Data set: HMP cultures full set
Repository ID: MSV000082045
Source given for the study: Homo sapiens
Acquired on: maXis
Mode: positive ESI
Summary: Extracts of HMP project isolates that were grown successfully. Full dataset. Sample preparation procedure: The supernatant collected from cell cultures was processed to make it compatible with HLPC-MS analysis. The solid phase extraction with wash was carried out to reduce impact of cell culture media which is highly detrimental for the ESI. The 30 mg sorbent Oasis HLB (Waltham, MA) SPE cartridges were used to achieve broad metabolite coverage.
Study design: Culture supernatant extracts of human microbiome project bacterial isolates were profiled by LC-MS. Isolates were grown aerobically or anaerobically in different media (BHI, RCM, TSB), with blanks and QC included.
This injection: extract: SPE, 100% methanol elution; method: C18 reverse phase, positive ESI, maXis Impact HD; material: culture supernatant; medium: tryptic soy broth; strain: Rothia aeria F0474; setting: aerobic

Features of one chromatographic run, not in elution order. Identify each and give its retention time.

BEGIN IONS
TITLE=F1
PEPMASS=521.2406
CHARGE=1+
107.0431 6
136.0715 15 C3H10N3O3+
154.0704 6 C4H12NO5+
155.0777 10
233.1263 3
261.1223 100 C14H17N2O3+
262.1263 13
END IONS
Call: Composition C28H33N4O6+; not identified further. Likely class: Carboxylic acids and derivatives. Observed at 1.4 min.

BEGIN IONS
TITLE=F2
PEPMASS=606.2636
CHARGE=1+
84.0369 18
86.0887 12
101.0639 11
102.0485 22
132.0980 10
140.0658 39
158.0777 13
159.0765 9 C6H11N2O3+
168.0615 14 C3H10N3O5+
181.0572 22
185.0905 18
197.1278 8 C10H17N2O2+
199.0686 13
203.1006 77
204.1073 9 C6H14N5O3+
217.0806 40 C8H13N2O5+
227.0658 12 C9H11N2O5+
231.0961 67 C9H15N2O5+
243.1348 20 C11H19N2O4+
245.0760 73 C9H13N2O6+
246.0810 10
261.1430 12 C11H21N2O5+
328.1130 8 C13H18N3O7+
346.1243 72 C13H20N3O8+
347.1293 8
358.1614 17 C15H24N3O7+
376.1729 70
377.1742 10
447.1712 21 C17H27N4O10+
457.1560 18
475.1685 100
476.1709 26
505.2142 7 C20H33N4O11+
588.2496 17 C24H38N5O12+ loss of H2O
589.2547 10
606.2626 99 precursor
END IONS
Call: C24H40N5O13+; most likely C24H39N5O13 as [M+H]+. No structure assigned. Observed at 1.6 min.

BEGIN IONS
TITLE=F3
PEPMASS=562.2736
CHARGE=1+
86.0893 58
88.0306 6
128.1044 7
129.0983 5
134.0382 12
142.1161 9
173.1254 70
174.1265 9
187.1060 16
187.1406 35
189.0499 9 C6H9N2O5+
197.1265 46
198.1294 7
201.1194 16
213.1228 12 C10H17N2O3+
215.1013 38 C9H15N2O4+
215.1366 63
216.1021 4
216.1394 8
231.0590 6
249.0719 40 C8H13N2O7+
250.0777 5
296.1956 98 C15H26N3O3+
297.2013 13
314.2097 15 C20H28NO2+
315.2174 5
316.1546 7
348.1400 77 C13H22N3O8+
349.1421 11
429.2356 28
430.2389 5
444.2465 5 C19H34N5O7+
449.1915 38 C22H29N2O8+
450.1935 7
544.2634 11 C23H38N5O10+ loss of H2O
562.2745 100 precursor
END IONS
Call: C23H40N5O11+; most likely C23H39N5O11 as [M+H]+. No structure assigned. Likely class: Carboxylic acids and derivatives. Observed at 1.7 min.

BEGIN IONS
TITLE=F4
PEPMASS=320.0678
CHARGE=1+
84.0126 4
84.0515 2
86.0648 6
110.0357 3
116.0308 3
120.0411 7
127.0446 100
128.0309 2
128.0487 7
129.0607 2
130.0094 2
143.0435 7
148.0146 4
155.0328 86
156.0362 8
166.0351 6
173.0393 2
199.0384 3
263.0626 46 C13H12FN2OS+ loss of C2FN
264.0646 6
274.0782 3
302.0576 2
303.0446 8
304.0526 3
320.0675 22 precursor
END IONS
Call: Formula C15H11F2N3OS ([M+H]+), rings plus double bonds: 11. No structure assigned. Observed at 2.2 min.

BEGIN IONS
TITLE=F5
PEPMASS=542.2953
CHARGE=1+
86.0892 4
130.0448 3
141.0614 3
147.0726 9
158.0888 3
168.0721 3
186.0844 7
227.1013 3
230.1123 2
244.1281 100
245.1311 12
299.1708 13
300.1737 2
357.2142 3
524.2840 7 C23H38N7O7+ loss of H2O
525.2767 3
542.2949 17 precursor
END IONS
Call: C23H40N7O8+; most likely C23H39N7O8 as [M+H]+. No structure assigned. Likely class: Polypeptides. Observed at 1.5 min.

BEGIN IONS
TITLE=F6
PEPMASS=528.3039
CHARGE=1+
86.0882 9
110.0639 3
129.0981 2
136.0710 2
147.1063 2
171.1094 7
181.0982 4
183.1471 59
184.1519 8
199.1053 9
211.1433 34 C11H19N2O2+
212.1439 4
215.1375 5 C10H19N2O3+
217.1170 94 C9H17N2O4+
218.1199 7
244.1316 4 C15H18NO2+
244.1661 5
251.1409 3
257.1124 2
265.1537 5 C14H21N2O3+
268.1643 6 C13H22N3O3+
300.1593 4
312.1917 85 C15H26N3O4+
313.1959 15
318.1661 50 C13H24N3O6+
319.1658 9
341.2204 10 C21H29N2O2+
365.2181 3
389.7030 2
510.2954 10
511.3006 3
525.3397 3
528.3044 100 precursor
END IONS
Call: C24H42N5O8+; most likely C24H41N5O8 as [M+H]+. No structure assigned. Likely class: Polypeptides. Observed at 1.6 min.
Structure candidates for C24H41N5O8 [M+H]+, most likely first: CC(C)CC(NC(=O)C1CCCN1)C(=O)NC(C(=O)N1CCCC1C(=O)NC(C(=O)O)C(C)O)C(C)O (in silico): 13% | CCC(C)C(NC(=O)C1CCCN1)C(=O)NC(C(=O)N1CCCC1C(=O)NC(C(=O)O)C(C)O)C(C)O (in silico): 5% | none of these: 82%

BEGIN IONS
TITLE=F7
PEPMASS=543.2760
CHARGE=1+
84.0364 4
86.0891 6
115.0793 3
130.0443 4
143.1123 3
147.0692 2
148.0561 3
198.1218 5
226.1159 13
241.0796 7
244.1275 14 C10H18N3O4+
258.1037 12
259.0909 9 C10H15N2O6+
276.1160 3
356.1421 7
373.1705 100 C15H25N4O7+
374.1729 16
375.1734 2
456.2176 2
543.2767 7 precursor
END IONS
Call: C23H39N6O9+; most likely C23H38N6O9 as [M+H]+. No structure assigned. Observed at 1.8 min.

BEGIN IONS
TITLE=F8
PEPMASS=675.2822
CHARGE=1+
157.0934 4
185.0883 5
199.0690 3
217.0797 5
227.0638 2
235.0904 6
244.1271 5
245.0755 7 C9H13N2O6+
314.1338 3
332.1444 100
333.1467 15
344.1437 5
414.2350 3
431.2127 4
657.2702 2
675.2822 17 precursor
END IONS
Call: C27H43N6O14+; most likely C27H42N6O14 as [M+H]+. No structure assigned. Likely class: Polypeptides. Observed at 1.0 min.

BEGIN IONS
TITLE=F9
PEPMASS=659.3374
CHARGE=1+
84.0368 2
86.0884 5
87.0475 3
101.0640 2
129.0970 7
130.0462 3
132.0715 7
148.0565 3
157.0950 3
171.1086 9
209.0532 5
226.0804 4
241.0791 4
243.1063 6
258.1104 7
259.0895 4
270.1831 2
276.1194 5
297.0669 5
310.1007 2
314.0977 5
339.2010 3
355.1263 4
356.1116 5
373.1362 6 C14H21N4O8+
384.2233 7
385.2211 3
390.1631 12
391.1674 3
489.2315 3
495.2593 4
512.2884 11 C20H42N5O10+
642.3085 9 C27H44N7O11+ loss of NH3
643.3121 3
657.3571 2
659.3370 100 precursor
END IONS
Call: C27H47N8O11+; most likely C27H46N8O11 as [M+H]+. No structure assigned. Likely class: Polypeptides. Observed at 1.5 min.

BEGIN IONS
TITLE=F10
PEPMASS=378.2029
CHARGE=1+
84.0739 2
86.0892 5
91.0487 2
116.0652 83
117.0698 3
119.0449 4 C3H7N2O3+
132.0786 2
136.0714 99 C3H10N3O3+
137.0740 10
153.0983 2
159.0858 2
230.1170 3
235.1427 100 C13H19N2O2+
236.1457 7
237.1495 3
263.1382 30 C14H19N2O3+
264.1428 3
279.1345 20 C14H19N2O4+ loss of C5H9NO
280.1360 3
312.1917 3
END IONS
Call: C19H28N3O5+; most likely C19H27N3O5 as [M+H]+. No structure assigned. Likely class: Carboxylic acids and derivatives. Observed at 1.3 min.
Structure candidates for C19H27N3O5 [M+H]+, most likely first: Tyr-Val-Pro, CC(C)C(NC(=O)C(N)Cc1ccc(O)cc1)C(=O)N1CCCC1C(=O)O: 15% | Val-Tyr-Pro, CC(C)C(N)C(=O)NC(Cc1ccc(O)cc1)C(=O)N1CCCC1C(=O)O: 7% | none of these: 78%

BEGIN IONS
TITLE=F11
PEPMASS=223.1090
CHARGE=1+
86.0924 5
103.0489 5 C3H7N2O2+
120.0768 100
121.0810 9
149.0568 3
166.0852 85 C9H12NO2+ loss of C2H3NO
167.0883 6
176.1055 4
177.1016 23 C10H13N2O+ loss of CH2O2
178.1038 5
223.1109 12
END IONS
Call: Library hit: Glycyl-L-phenylalanine; C11H14N2O3; [M+H]+; NCC(=O)NC(Cc1ccccc1)C(=O)O. Class: Carboxylic acids and derivatives. Observed at 0.7 min.

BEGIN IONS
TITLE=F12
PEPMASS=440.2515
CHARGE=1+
86.0903 5
125.0649 7
139.0817 3
167.0792 11
184.1066 10 C8H14N3O2+
195.0745 8
196.0567 3
197.1255 2
212.1009 41 C9H14N3O3+
229.1534 100 C11H21N2O3+
230.1571 9
231.1608 3
239.1362 7
267.1324 4
292.1285 2
309.1469 7
325.1866 3
326.1752 4
327.1690 3
343.2022 10
423.2267 4
440.2513 30 precursor
END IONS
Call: C20H34N5O6+; most likely C20H33N5O6 as [M+H]+. No structure assigned. Observed at 1.7 min.

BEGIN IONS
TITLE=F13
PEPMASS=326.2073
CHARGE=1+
84.0727 2
86.0913 4
98.0536 8
126.0495 9
183.1489 2
195.1091 4
213.1207 2
229.1535 100 C11H21N2O3+ loss of C5H7NO
230.1563 11
231.1566 3
243.1341 2
297.1479 2
326.2065 88 precursor
END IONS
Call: C16H28N3O4+; most likely C16H27N3O4 as [M+H]+. No structure assigned. Likely class: Polypeptides. Observed at 1.5 min.
Structure candidates for C16H27N3O4 [M+H]+, most likely first: Pro-Pro-Ile, CCC(C)C(NC(=O)C1CCCN1C(=O)C1CCCN1)C(=O)O: 46% | Pro-Pro-Leu, CC(C)CC(NC(=O)C1CCCN1C(=O)C1CCCN1)C(=O)O: 5% | none of these: 49%
